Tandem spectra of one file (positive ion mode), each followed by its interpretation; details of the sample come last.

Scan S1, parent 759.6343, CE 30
strong (>30%): 184.073 [C5H15NO4P+]
medium (5-30%): 590.520
Assignment: Fragments are those of a sphingomyelin. Mass fits SM 38:1;O2, C43H87N2O6P, as [M+H]+. Sum composition; the individual chains are not resolved. RT 12.6 min.

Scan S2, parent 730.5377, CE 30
strong (>30%): 184.073 [C5H15NO4P+]
medium (5-30%): 590.525 [C34H73NO4P+ (C6H4O4 lost)]
Assignment: PC 32:2, C40H76NO8P, [M+H]+; phosphatidylcholine by its class-specific fragments. RT 12.6 min.

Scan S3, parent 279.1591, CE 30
strong (>30%): 149.023 [C8H5O3+ (C8H18O lost)]
medium (5-30%): 254.834 68.070
Assignment: Ion formula C16H23O4+; adduct and structure open. Likely class: Benzene and substituted derivatives. (p = 0.96). RT 12.6 min.
Ranked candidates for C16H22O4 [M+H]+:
- 0.26 Dibutyl phthalate, CCCCOC(=O)c1ccccc1C(=O)OCCCC
- 0.06 Diisobutyl phthalate, CC(C)COC(=O)c1ccccc1C(=O)OCC(C)C
- 0.05 Octyl hydrogen phthalate, CCCCCCCCOC(=O)c1ccccc1C(=O)O
- 0.63 other

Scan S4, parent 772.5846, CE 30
strong (>30%): 184.073 [C5H15NO4P+]
Assignment: Ion C43H83NO8P+, likely [M+H]+ of C43H82NO8P; structure open. (p = 0.99). RT 12.6 min.

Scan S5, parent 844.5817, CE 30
strong (>30%): 661.516 146.982 [C2H5NaO4P+]
medium (5-30%): 785.508 [C44H75NaO8P+ (C3H9N lost)] 844.585 [C47H84NNaO8P+ precursor] 639.535 [C42H71O4+] 662.513 353.306
weak (<5%): 184.074 489.236 [C25H39NaO6P+]
Assignment: Ion C47H84NNaO8P+, likely [M+Na]+ of C47H84NO8P; structure open. Likely class: Glycerophospholipids. (p = 0.98). RT 12.6 min.

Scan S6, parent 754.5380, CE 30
strong (>30%): 613.519 [C40H69O4+ (C2H8NO4P lost)] 184.073 [C5H15NO4P+] 327.290
medium (5-30%): 95.085 [C7H11+] 614.519 203.180 133.101 [C10H13+] 97.101 [C7H13+] 109.101 [C8H13+] 81.070 [C6H9+] 119.085 [C9H11+] 91.054 [C7H7+] 123.117 [C9H15+] 105.070 [C8H9+] 93.070 [C7H9+] 83.086 [C6H11+] 163.149 185.077
weak (<5%): 121.102 [C9H13+] 381.298 [C23H41O4+] 147.117 [C11H15+]
Assignment: Ion formula C42H77NO8P+; adduct and structure open. Likely class: Glycerophospholipids. (p = 1.00). RT 12.6 min.

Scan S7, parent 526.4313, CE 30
strong (>30%): 89.059 133.086
medium (5-30%): 327.200 [C14H31O8+ (C13H29N lost)] 107.907 173.188 80.876 210.086 385.281
Assignment: Ion C27H60NO8+, likely [M+NH4]+ of C27H56O8; structure open. Likely class: Organooxygen compounds. (p = 0.94). RT 12.6 min.
Ranked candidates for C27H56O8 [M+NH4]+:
- 0.30 CCCCCCCCCCCCCOCCOCCOCCOCCOCCOCCOCCO
- 0.07 CC(C)CCCCCCCCCCOCCOCCOCCOCCOCCOCCOCCO
- 0.04 CCCCCCCCCCCC(C)OCCOCCOCCOCCOCCOCCOCCO (in silico)
- 0.59 other

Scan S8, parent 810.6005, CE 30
strong (>30%): 184.073 [C5H15NO4P+]
Assignment: Ion C46H85NO8P+, likely [M+H]+ of C46H84NO8P; structure open. (p = 1.00). RT 12.5 min.

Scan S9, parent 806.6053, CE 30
strong (>30%): 184.073 [C5H15NO4P+]
medium (5-30%): 185.076
weak (<5%): 86.097 [C5H12N+]
Assignment: Ion C47H85NO7P+, likely [M+H]+ of C47H84NO7P; structure open. Likely class: Glycerophospholipids. (p = 0.96). RT 12.6 min.

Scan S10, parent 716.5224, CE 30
strong (>30%): 575.505
medium (5-30%): 95.085 [C7H11+] 133.086 89.060 109.101 [C8H13+] 84.086
Assignment: Level 3: PE 34:2 | C39H74NO8P | [M+H]+. RT 12.6 min.

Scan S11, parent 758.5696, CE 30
strong (>30%): 589.520 [C41H67NO+•] 184.073 [C5H15NO4P+]
medium (5-30%): 170.058 [C4H13NO4P+] 95.085 [C7H11+] 81.070 [C6H9+] 123.116 [C9H15+] 109.101 [C8H13+] 544.293
Assignment: [M+H]+ of PC 34:2, C42H80NO8P (rule-based lipid annotation). RT 12.6 min.

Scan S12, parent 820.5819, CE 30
strong (>30%): 146.981 [C2H5NaO4P+] 184.073 637.516 761.506 [C42H75NaO8P+ (C3H9N lost)]
medium (5-30%): 86.096 [C5H12N+] 615.533 820.585 [C45H84NNaO8P+ precursor] 95.086 [C7H11+] 621.375 [C32H57NNaO7P+•] 752.888 327.111 593.087 560.224 404.059 289.299
Assignment: Ion formula C45H84NNaO8P+; adduct and structure open. Likely class: Glycerophospholipids. Another ion of the same compound would help confirm this. (p = 0.98). RT 12.6 min.

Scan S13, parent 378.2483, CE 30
strong (>30%): 99.044 [C5H7O2+] 57.033 [C3H5O+] 113.059 [C6H9O2+] 97.065 [C6H9O+] 101.059 [C5H9O2+] 115.952 326.370
Assignment: Ion formula C18H36NO7+; adduct and structure open. (p = 0.90). RT 12.6 min.

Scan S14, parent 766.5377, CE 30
strong (>30%): 625.518 [C41H69O4+ (C2H8NO4P lost)] 341.305 [C21H41O3+]
medium (5-30%): 95.085 [C7H11+] 131.085 [C10H11+] 109.101 [C8H13+] 626.522 81.070 [C6H9+] 119.085 [C9H11+] 91.054 [C7H7+] 117.070 [C9H9+] 93.070 [C7H9+] 201.163 [C15H21+] 328.264 [C22H34NO+] 105.070 [C8H9+] 133.101 [C10H13+] 145.101 [C11H13+] 97.101 [C7H13+]
weak (<5%): 85.101 [C6H13+] 123.116 [C9H15+] 159.117 [C12H15+] 107.085 [C8H11+] 267.268 [C18H35O+]
Assignment: Level 3: PE 38:5 | C43H76NO8P | [M+H]+. Sum composition; the individual chains are not resolved. RT 12.6 min.

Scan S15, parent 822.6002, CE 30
strong (>30%): 184.073 [C5H15NO4P+]
Assignment: Ion formula probably C47H85NO8P+. RT 12.6 min.

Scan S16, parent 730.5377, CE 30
strong (>30%): 589.518 [C38H69O4+ (C2H8NO4P lost)] 184.073 [C5H15NO4P+]
medium (5-30%): 590.522 95.085 [C7H11+] 81.070 [C6H9+] 135.117 [C10H15+] 97.101 [C7H13+] 265.254 109.101 [C8H13+]
weak (<5%): 123.117 [C9H15+] 369.332 165.166
Assignment: Ion formula C40H77NO8P+; adduct and structure open. Likely class: Glycerophospholipids. (p = 1.00). RT 12.6 min.

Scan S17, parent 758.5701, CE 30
strong (>30%): 184.073 [C5H15NO4P+] 589.519 [C38H69O4+ (C4H12NO4P lost)]
medium (5-30%): 170.058 [C4H13NO4P+] 489.446 109.102 [C8H13+] 95.085 [C7H11+] 295.358
Assignment: Lipid: PC 34:2 (C42H80NO8P, [M+H]+). RT 12.5 min.

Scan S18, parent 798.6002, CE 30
strong (>30%): 184.073 [C5H15NO4P+]
Assignment: Ion formula probably C45H85NO8P+. RT 12.6 min.

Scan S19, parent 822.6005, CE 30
strong (>30%): 184.073 [C5H15NO4P+]
Assignment: Ion formula probably C47H85NO8P+. RT 12.5 min.

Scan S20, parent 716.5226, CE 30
strong (>30%): 575.503 [C37H67O4+ (C2H8NO4P lost)]
medium (5-30%): 576.510 [C33H71NO4P+ (C6H4O4 lost)] 121.102 [C9H13+] 81.070 [C6H9+] 135.118 [C10H15+] 95.086 [C7H11+] 109.101 [C8H13+] 384.456 157.865
Assignment: phosphatidylethanolamine; PE 34:2; C39H74NO8P; [M+H]+. RT 12.5 min.

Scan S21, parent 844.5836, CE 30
strong (>30%): 661.515 146.982 [C2H5NaO4P+] 184.074
medium (5-30%): 785.508 [C44H75NaO8P+ (C3H9N lost)] 844.584 [C47H84NNaO8P+ precursor] 353.307 [C25H39N+•] 728.529 670.006 273.171 [C17H23NO2+•]
Assignment: Ion C47H84NNaO8P+, likely [M+Na]+ of C47H84NO8P; structure open. Likely class: Glycerophospholipids. (p = 0.95). RT 12.5 min.

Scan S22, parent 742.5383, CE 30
strong (>30%): 601.519 [C39H69O4+ (C2H8NO4P lost)]
medium (5-30%): 81.070 [C6H9+] 602.526 [C35H73NO4P+ (C6H4O4 lost)] 95.086 [C7H11+] 83.085 [C6H11+] 135.117 [C10H15+] 109.101 [C8H13+] 121.101 [C9H13+]
weak (<5%): 123.117 [C9H15+]
Assignment: Level 3: PE 36:3 | C41H76NO8P | [M+H]+. RT 12.6 min.

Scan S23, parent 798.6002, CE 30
strong (>30%): 184.073 [C5H15NO4P+]
Assignment: Ion formula probably C45H85NO8P+. RT 12.5 min.

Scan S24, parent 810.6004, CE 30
strong (>30%): 184.073 [C5H15NO4P+]
Assignment: Ion C46H85NO8P+, likely [M+H]+ of C46H84NO8P; structure open. (p = 1.00). RT 12.6 min.

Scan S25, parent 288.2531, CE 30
strong (>30%): 106.086 [C4H12NO2+ (C12H22O lost)] 88.075 [C4H10NO+]
medium (5-30%): 227.201 [C14H27O2+ (C2H7NO lost)] 113.060 [C6H9O2+ (C10H25NO lost)] 280.196 77.028 234.957
Assignment: Lauryl diethanolamide, CCCCCCCCCCCC(=O)N(CCO)CCO or a close isomer (C16H33NO3, [M+H]+). Likely class: Fatty Acyls. (p = 0.95). RT 12.5 min.
Ranked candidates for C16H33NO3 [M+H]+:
- 0.15 Lauryl diethanolamide, CCCCCCCCCCCC(=O)N(CCO)CCO
- 0.85 other

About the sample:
Organism or sample type: Caenorhabditis elegans
Mass spectrometer: Thermo Orbitrap ID-X Tribrid
Method: positive mode lipidomics, C18
Time: day 1 adult
Material: whole worms (day 1 adults)
Genotype: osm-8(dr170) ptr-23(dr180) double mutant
Medium: NGM plates with OP50, 51 mM NaCl
Sample: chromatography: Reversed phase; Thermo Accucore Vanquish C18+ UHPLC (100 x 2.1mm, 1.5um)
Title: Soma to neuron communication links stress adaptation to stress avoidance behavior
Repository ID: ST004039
